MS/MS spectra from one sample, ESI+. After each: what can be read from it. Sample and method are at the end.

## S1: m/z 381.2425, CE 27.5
major | 381.242 [C25H33O3+ precursor], 95.050 [C6H7O+], 97.065 [C6H9O+], 55.055 [C4H7+], 83.086 [C6H11+], 213.128 [C15H17O+], 157.101 [C12H13+], 107.086 [C8H11+], 105.070 [C8H9+], 119.086 [C9H11+], 91.055 [C7H7+], 145.101 [C11H13+], 95.086 [C7H11+]
moderate | 67.055 [C5H7+], 143.086 [C11H11+], 93.071 [C7H9+], 173.096 [C12H13O+], 171.117 [C13H15+], 113.096 [C7H13O+], 159.081 [C11H11O+], 195.117 [C15H15+], 131.086 [C10H11+], 81.070 [C6H9+], 155.107 [C9H15O2+], 125.096 [C8H13O+], 209.132 [C16H17+], 185.133 [C14H17+], 298.192 [C20H26O2+•]
-> Composition C25H33O3+; not identified further.

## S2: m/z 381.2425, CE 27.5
major | 381.242 [C25H33O3+ precursor], 95.050 [C6H7O+], 55.055 [C4H7+], 83.086 [C6H11+], 157.101 [C12H13+], 97.065 [C6H9O+], 107.086 [C8H11+], 213.127 [C15H17O+], 105.070 [C8H9+]
moderate | 91.055 [C7H7+], 119.086 [C9H11+], 113.096 [C7H13O+], 95.086 [C7H11+], 143.085 [C11H11+], 195.117 [C15H15+], 145.101 [C11H13+], 173.096 [C12H13O+], 93.070 [C7H9+], 298.193 [C20H26O2+•], 171.117 [C13H15+], 131.086 [C10H11+], 159.080 [C11H11O+], 125.096 [C8H13O+], 69.034 [C4H5O+], 155.106 [C9H15O2+], 67.055 [C5H7+], 209.133 [C16H17+], 169.101 [C13H13+]
-> Composition C25H33O3+; not identified further.

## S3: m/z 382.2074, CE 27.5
major | 185.117 [C10H17O3+], 121.102 [C9H13+]
moderate | 167.107 [C10H15O2+], 139.112 [C9H15O+], 203.128 [C10H19O4+], 71.050 [C4H7O+], 81.071 [C6H9+], 123.117 [C9H15+], 107.086 [C8H11+], 149.096 [C10H13O+], 95.086 [C7H11+], 85.029 [C4H5O2+], 79.055 [C6H7+], 93.070 [C7H9+]
minor | 110.072, 157.123 [C9H17O2+], 366.131, 186.121, 207.077, 97.065 [C6H9O+], 125.060 [C7H9O2+], 69.071, 55.055 [C4H7+], 69.034 [C4H5O+], 172.076, 67.055 [C5H7+]
-> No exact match. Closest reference: [(2S,3R,4S,5S,6R)-3,4,5-trihydroxy-6-(hydroxymethyl)oxan-2-yl] (2E,6E)-8-hydroxy-2,6-dimethylocta-2,6-dienoate, CC(=CCO)CCC=C(C)C(=O)OC1OC(CO)C(O)C(O)C1O ([M+NH4]+ 364.1966), shifted by +18.0106 (+H2O). Ion formula C16H32NO9+. The scaffold is a hypothesis. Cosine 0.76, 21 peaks.

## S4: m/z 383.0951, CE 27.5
major | 383.094 [C15H20NaO10+ precursor], 185.042 [C6H10NaO5+], 221.042 [C9H10NaO5+]
moderate | 238.054, 222.135, 185.117 [C10H17O3+], 136.062
minor | 85.029 [C4H5O2+], 164.071, 120.081, 167.107, 163.039, 186.120, 148.063, 69.034, 149.096, 222.076, 236.111, 240.069, 69.071, 97.029, 125.096
-> Ion C15H20NaO10+, likely [M+Na]+ of C15H20O10; structure open.
Ranked candidates for C15H20O10 [M+Na]+: Benzoic acid + 1O, 2MeO, O-Hex, COc1cc(C(=O)OC2OC(CO)C(O)C(O)C2O)cc(OC)c1O (0.07); Glucosyringic acid, COc1cc(C(=O)O)cc(OC)c1OC1OC(CO)C(O)C(O)C1O (0.07); not listed (0.86)

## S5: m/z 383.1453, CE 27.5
major | 203.082 [C11H11N2O2+], 175.087 [C10H11N2O+], 130.065 [C9H8N+], 157.076 [C10H9N2+], 221.092 [C11H13N2O3+], 263.103 [C13H15N2O4+], 158.060 [C10H8NO+], 85.029 [C4H5O2+], 217.097 [C12H13N2O2+]
moderate | 365.134 [C17H21N2O7+ (loss of H2O)], 383.143 [C17H23N2O8+ precursor], 245.092 [C13H13N2O3+], 144.081 [C10H10N+], 145.076 [C9H9N2+], 200.071 [C12H10NO2+], 132.045 [C8H6NO+], 183.092 [C12H11N2+], 98.976, 227.082, 69.034 [C4H5O+], 146.060 [C9H8NO+], 172.075 [C11H10NO+], 277.008, 185.072 [C11H9N2O+], 209.071 [C13H9N2O+], 347.124 [C17H19N2O6+ (loss of 2 H2O)], 199.086 [C12H11N2O+], 348.104
-> Ion C17H23N2O8+, likely [M+H]+ of C17H22N2O8; structure open.

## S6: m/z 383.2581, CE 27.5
major | 93.070 [C7H9+], 221.154 [C14H21O2+], 383.258 [C25H35O3+ precursor], 105.070 [C8H9+], 119.086 [C9H11+], 95.086 [C7H11+], 91.055 [C7H7+], 157.101 [C12H13+], 151.075 [C9H11O2+], 107.086 [C8H11+], 165.091 [C10H13O2+], 121.102 [C9H13+], 81.071 [C6H9+], 145.102 [C11H13+]
moderate | 131.086 [C10H11+], 123.081 [C8H11O+], 147.080 [C10H11O+], 95.050 [C6H7O+], 133.101 [C10H13+], 203.143 [C14H19O+], 143.086 [C11H11+], 79.055 [C6H7+], 67.055 [C5H7+], 135.081 [C9H11O+], 142.078 [C11H10+•], 175.112 [C12H15O+], 161.096 [C11H13O+], 109.102 [C8H13+]
-> Ion C25H35O3+, likely [M+H]+ of C25H34O3; structure open. Likely class: Prenol lipids.
Ranked candidates for C25H34O3 [M+H]+: 5,6-epoxy-3-hydroxy-5,6-dihydro-12'-apo-beta-caroten-12'-al, CC(C=O)=CC=CC=C(C)C=CC=C(C)C=CC12OC1(C)CC(O)CC2(C)C (0.25); CC(C=O)=CC=CC=C(C)C=CC=C(C)C=C=C1C(C)(C)CC(O)CC1(C)O (0.04); CC(C=CC=C(C)C=CC1=C(C)C(=O)C(O)CC1(C)C)=CC=CC=C(C)CO (in silico) (0.03); not listed (0.68)

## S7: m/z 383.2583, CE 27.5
major | 383.258 [C25H35O3+ precursor], 221.153 [C14H21O2+], 93.070 [C7H9+], 105.070 [C8H9+], 119.086 [C9H11+], 91.055 [C7H7+], 151.075 [C9H11O2+], 157.101 [C12H13+], 107.086 [C8H11+], 145.102 [C11H13+], 121.102 [C9H13+], 67.055 [C5H7+], 95.086 [C7H11+], 133.101 [C10H13+], 203.143 [C14H19O+], 143.086 [C11H11+], 95.050 [C6H7O+], 81.070 [C6H9+]
moderate | 165.091 [C10H13O2+], 185.132 [C14H17+], 79.055 [C6H7+], 109.065 [C7H9O+], 175.111 [C12H15O+], 135.080 [C9H11O+], 147.081 [C10H11O+], 142.077 [C11H10+•], 109.102 [C8H13+], 123.081 [C8H11O+]
-> Ion C25H35O3+, likely [M+H]+ of C25H34O3; structure open.
Ranked candidates for C25H34O3 [M+H]+: 5,6-epoxy-3-hydroxy-5,6-dihydro-12'-apo-beta-caroten-12'-al, CC(C=O)=CC=CC=C(C)C=CC=C(C)C=CC12OC1(C)CC(O)CC2(C)C (0.25); CC(C=O)=CC=CC=C(C)C=CC=C(C)C=C=C1C(C)(C)CC(O)CC1(C)O (0.04); CC(C=CC=C(C)C=CC1=C(C)C(=O)C(O)CC1(C)C)=CC=CC=C(C)CO (in silico) (0.03); not listed (0.68)

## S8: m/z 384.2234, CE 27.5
major | 81.071 [C6H9+], 123.117 [C9H15+], 141.128 [C9H17O+], 205.144 [C10H21O4+], 67.055 [C5H7+], 159.138 [C9H19O2+]
moderate | 85.029 [C4H5O2+], 187.133 [C10H19O3+], 55.055 [C4H7+], 69.035, 97.029 [C5H5O2+]
minor | 79.055, 205.123, 142.131, 71.050, 124.121, 83.086, 145.050, 97.102, 61.029, 95.086, 69.071, 206.148, 81.034, 82.074, 109.029
-> Ion C16H34NO9+, likely [M+NH4]+ of C16H30O9; structure open.

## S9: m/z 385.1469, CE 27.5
major | 223.094 [C10H16NaO4+], 385.146 [C16H26NaO9+ precursor]
minor | 224.097, 185.042
-> Ion C16H26NaO9+, likely [M+Na]+ of C16H26O9; structure open.

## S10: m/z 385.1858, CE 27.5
major | 95.050 [C6H7O+], 205.123 [C13H17O2+], 163.112 [C11H15O+], 223.133 [C13H19O3+], 85.029 [C4H5O2+]
moderate | 123.081 [C8H11O+], 181.122 [C11H17O2+], 69.034 [C4H5O+], 145.101 [C11H13+], 167.071 [C9H11O3+], 125.060 [C7H9O2+], 121.101 [C9H13+], 97.029 [C5H5O2+], 385.186 [C19H29O8+ precursor], 161.096 [C11H13O+], 127.040 [C6H7O3+], 147.080 [C10H11O+], 119.086 [C9H11+], 162.104 [C11H14O+•], 107.086 [C8H11+], 81.034 [C5H5O+], 81.071 [C6H9+], 91.055 [C7H7+], 105.070 [C8H9+], 121.065 [C8H9O+], 241.075, 71.050 [C4H7O+], 135.117 [C10H15+]
-> Composition C19H29O8+; not identified further.

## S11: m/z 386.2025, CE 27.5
major | 85.029 [C4H5O2+], 71.050 [C4H7O+], 129.055 [C6H9O3+]
moderate | 147.065 [C6H11O4+], 57.034 [C3H5O+], 145.049 [C6H9O4+], 83.050 [C5H7O+], 164.092 [C6H14NO4+], 111.045 [C6H7O2+], 163.040 [C9H7O3+], 127.039 [C6H7O3+]
minor | 75.045 [C3H7O2+], 97.029 [C5H5O2+], 163.060, 69.034, 73.029, 255.086, 309.119, 87.045, 273.096, 99.045
-> Ion C15H32NO10+, likely [M+NH4]+ of C15H28O10; structure open. Likely class: Organooxygen compounds.
Ranked candidates for C15H28O10 [M+NH4]+: CC(C)OC1OC(COC2OC(C)C(O)C(O)C2O)C(O)C(O)C1O (0.21); CCCOC1OC(COC2OC(C)C(O)C(O)C2O)C(O)C(O)C1O (in silico) (0.05); not listed (0.74)

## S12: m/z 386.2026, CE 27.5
major | 85.029 [C4H5O2+], 71.050 [C4H7O+], 129.055 [C6H9O3+], 163.039 [C9H7O3+]
moderate | 147.065 [C6H11O4+], 57.034 [C3H5O+], 145.050 [C6H9O4+], 83.050 [C5H7O+], 75.045 [C3H7O2+], 97.029 [C5H5O2+]
minor | 99.044 [C5H7O2+], 164.092 [C6H14NO4+], 111.044 [C6H7O2+], 69.034 [C4H5O+], 127.039 [C6H7O3+], 163.061 [C6H11O5+], 135.044, 109.029, 145.029, 73.029, 117.034, 309.117
-> Ion C15H32NO10+, likely [M+NH4]+ of C15H28O10; structure open.
Ranked candidates for C15H28O10 [M+NH4]+: CC(C)OC1OC(COC2OC(C)C(O)C(O)C2O)C(O)C(O)C1O (0.21); CCCOC1OC(COC2OC(C)C(O)C(O)C2O)C(O)C(O)C1O (in silico) (0.05); not listed (0.74)

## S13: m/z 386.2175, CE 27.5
major | 351.180 [C19H27O6+ (loss of H2O + NH3)], 173.133 [C13H17+], 171.117 [C13H15+], 207.138 [C13H19O2+], 131.086 [C10H11+], 105.070 [C8H9+], 269.154 [C18H21O2+], 287.164 [C18H23O3+ (loss of CH9NO4)]
moderate | 333.169 [C19H25O5+ (loss of 2 H2O + NH3)], 189.128 [C13H17O+], 305.175 [C18H25O4+ (loss of CH7NO3)], 197.133 [C15H17+], 119.086 [C9H11+], 159.117 [C12H15+], 156.094 [C12H12+•], 185.133 [C14H17+], 143.086 [C11H11+], 145.101 [C11H13+], 195.117 [C15H15+], 135.081 [C9H11O+], 71.014 [C3H3O2+], 85.029 [C4H5O2+], 147.117 [C11H15+], 107.086 [C8H11+], 157.102 [C12H13+], 209.133 [C16H17+], 147.080 [C10H11O+], 174.140
-> Best ion formula, uncertain: C19H32NO7+.

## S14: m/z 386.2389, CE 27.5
major | 207.159 [C10H23O4+], 89.060 [C4H9O2+]
moderate | 171.117 [C13H15+], 151.097 [C6H15O4+], 133.086 [C6H13O3+], 85.029 [C4H5O2+], 57.071 [C4H9+], 207.139 [C13H19O2+], 145.123 [C8H17O2+], 143.086 [C11H11+], 309.087, 355.093, 101.097 [C6H13O+], 281.092, 55.055 [C4H7+], 123.081 [C8H11O+], 189.128 [C13H17O+], 69.034 [C4H5O+]
minor | 253.098, 156.093, 97.029 [C5H5O2+], 208.163, 163.112 [C11H15O+], 81.071 [C6H9+], 225.148, 121.102, 83.086, 145.050
-> Ion C16H36NO9+, likely [M+NH4]+ of C16H32O9; structure open.
Ranked candidates for C16H32O9 [M+NH4]+: CCCCOCCOCCOCCOC1OC(CO)C(O)C(O)C1O (in silico) (0.22); not listed (0.78)

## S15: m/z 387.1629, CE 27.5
major | 387.162 [C16H28NaO9+ precursor], 123.117 [C9H15+], 85.029 [C4H5O2+], 207.138 [C13H19O2+], 225.110 [C10H18NaO4+]
moderate | 81.071 [C6H9+], 189.127 [C13H17O+], 147.117 [C11H15+], 109.102 [C8H13+], 119.086 [C9H11+], 121.102 [C9H13+], 105.071 [C8H9+], 125.060 [C7H9O2+], 149.096 [C10H13O+], 95.086 [C7H11+], 225.145, 343.172 [C15H28NaO7+ (loss of CO2)]
minor | 107.086 [C8H11+], 91.055 [C7H7+], 67.055 [C5H7+], 109.065 [C7H9O+], 79.055 [C6H7+], 203.053 [C6H12NaO6+], 190.131, 145.101 [C11H13+], 161.132, 156.094, 93.071
-> Ion C16H28NaO9+, likely [M+Na]+ of C16H28O9; structure open.

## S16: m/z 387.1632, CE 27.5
major | 387.163 [C16H28NaO9+ precursor], 225.110 [C10H18NaO4+]
minor | 225.077, 109.102 [C8H13+], 207.138 [C13H19O2+], 203.053 [C6H12NaO6+], 85.029 [C4H5O2+], 119.086 [C9H11+], 121.101 [C9H13+], 163.112 [C11H15O+], 226.113, 161.097, 225.148, 151.076, 179.107, 123.081, 207.101, 97.029, 147.081, 69.034, 105.070, 133.101, 369.154, 91.055, 165.091, 189.128, 81.071, 95.050
-> Ion C16H28NaO9+, likely [M+Na]+ of C16H28O9; structure open.

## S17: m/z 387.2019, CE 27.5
major | 123.081 [C8H11O+]
moderate | 225.149 [C13H21O3+], 85.029 [C4H5O2+], 207.138 [C13H19O2+]
minor | 109.065 [C7H9O+], 121.102 [C9H13+], 151.112 [C10H15O+], 181.122 [C11H17O2+], 149.097 [C10H13O+], 83.050 [C5H7O+], 95.086 [C7H11+], 167.107 [C10H15O2+], 163.112, 69.034, 387.199 [C19H31O8+ precursor], 124.084, 97.029, 105.070, 107.086, 67.055
-> Ion C19H31O8+, likely [M+H]+ of C19H30O8; structure open.

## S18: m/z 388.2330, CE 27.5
major | 191.143 [C13H19O+], 123.117 [C9H15+]
moderate | 133.101 [C10H13+], 81.071 [C6H9+], 121.101 [C9H13+], 173.133 [C13H17+], 123.081 [C8H11O+], 107.086 [C8H11+]
minor | 93.070 [C7H9+], 192.147, 163.148, 135.081, 69.071, 105.070, 131.086, 97.065, 135.117, 95.086, 109.101, 109.065
-> Ion C19H34NO7+, likely [M+NH4]+ of C19H30O7; structure open.

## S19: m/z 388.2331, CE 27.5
major | 191.143 [C13H19O+], 133.101 [C10H13+], 163.148 [C12H19+]
moderate | 121.101 [C9H13+], 107.086 [C8H11+], 173.133 [C13H17+], 147.117 [C11H15+], 135.080 [C9H11O+], 93.070 [C7H9+], 105.070 [C8H9+], 109.065 [C7H9O+], 97.065 [C6H9O+], 149.132 [C11H17+], 131.086 [C10H11+], 81.071 [C6H9+], 95.086 [C7H11+], 71.050 [C4H7O+], 119.086 [C9H11+], 91.055 [C7H7+], 85.065 [C5H9O+], 69.070 [C5H9+], 192.146, 109.101 [C8H13+]
minor | 135.117 [C10H15+], 79.055 [C6H7+], 85.029 [C4H5O2+], 158.109, 111.081
-> Ion C19H34NO7+, likely [M+NH4]+ of C19H30O7; structure open.
Ranked candidates for C19H30O7 [M+NH4]+: CC(=O)C=CC1C(C)=CC(OC2OC(CO)C(O)C(O)C2O)CC1(C)C (0.16); not listed (0.84)

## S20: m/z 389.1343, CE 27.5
major | 329.113 [C17H17N2O5+ (loss of C2H4O2)], 357.108 [C18H17N2O6+ (loss of CH4O)], 283.107 [C16H15N2O3+], 241.097 [C14H13N2O2+], 255.113 [C15H15N2O2+]
moderate | 389.134 [C19H21N2O7+ precursor], 311.102 [C17H15N2O4+ (loss of C2H6O3)], 227.082 [C13H11N2O2+], 199.087 [C12H11N2O+], 213.102 [C13H13N2O+], 269.092 [C15H13N2O3+], 227.117 [C14H15N2O+], 241.061 [C13H9N2O3+], 313.118 [C17H17N2O4+ (loss of C2H4O3)], 133.101 [C10H13+], 240.088, 245.128 [C14H17N2O2+], 358.111, 330.116, 257.092 [C14H13N2O3+], 295.108 [C17H15N2O3+ (loss of C2H6O4)], 339.096, 134.105, 273.124 [C15H17N2O3+], 212.094, 55.019 [C3H3O+]
minor | 301.118 [C16H17N2O4+ (loss of C3H4O3)], 213.067
-> Ion C19H21N2O7+, likely [M+H]+ of C19H20N2O7; structure open.

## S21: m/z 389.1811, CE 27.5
major | 163.112 [C11H15O+], 227.128 [C12H19O4+], 99.045 [C5H7O2+], 107.086 [C8H11+], 191.107 [C12H15O2+], 169.086 [C9H13O3+], 227.164 [C13H23O3+], 121.102 [C9H13+], 93.071 [C7H9+], 209.118 [C12H17O3+], 181.123 [C11H17O2+], 167.107 [C10H15O2+], 105.070 [C8H9+], 145.101 [C11H13+], 81.071 [C6H9+]
moderate | 71.050 [C4H7O+], 69.034 [C4H5O+], 85.029 [C4H5O2+], 121.065 [C8H9O+], 97.065 [C6H9O+], 85.066 [C5H9O+], 183.138 [C11H19O2+], 185.117 [C10H17O3+], 135.117 [C10H15+], 149.096 [C10H13O+], 79.055 [C6H7+], 188.034, 209.153 [C13H21O2+]
-> Ion C18H29O9+, likely [M+H]+ of C18H28O9; structure open.

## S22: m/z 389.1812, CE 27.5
major | 163.112 [C11H15O+], 191.107 [C12H15O2+], 107.086 [C8H11+], 227.128 [C12H19O4+], 169.086 [C9H13O3+], 93.071 [C7H9+], 121.102 [C9H13+], 99.045 [C5H7O2+], 209.117 [C12H17O3+], 145.101 [C11H13+], 167.107 [C10H15O2+], 105.070 [C8H9+], 181.123 [C11H17O2+]
moderate | 81.071 [C6H9+], 69.034 [C4H5O+], 121.065 [C8H9O+], 149.096 [C10H13O+], 79.055 [C6H7+], 227.163, 71.050 [C4H7O+], 109.065 [C7H9O+], 135.117 [C10H15+], 97.065 [C6H9O+], 119.086 [C9H11+], 91.055 [C7H7+], 69.071 [C5H9+], 127.039 [C6H7O3+], 85.066 [C5H9O+]
-> Ion C18H29O9+, likely [M+H]+ of C18H28O9; structure open.

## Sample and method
Species named by the depositors: Bergenia purpurascens
MS platform: Q Exactive
Project: Reference metabolome of Bergenia purpurascens, several tissues, redundant spectra removed
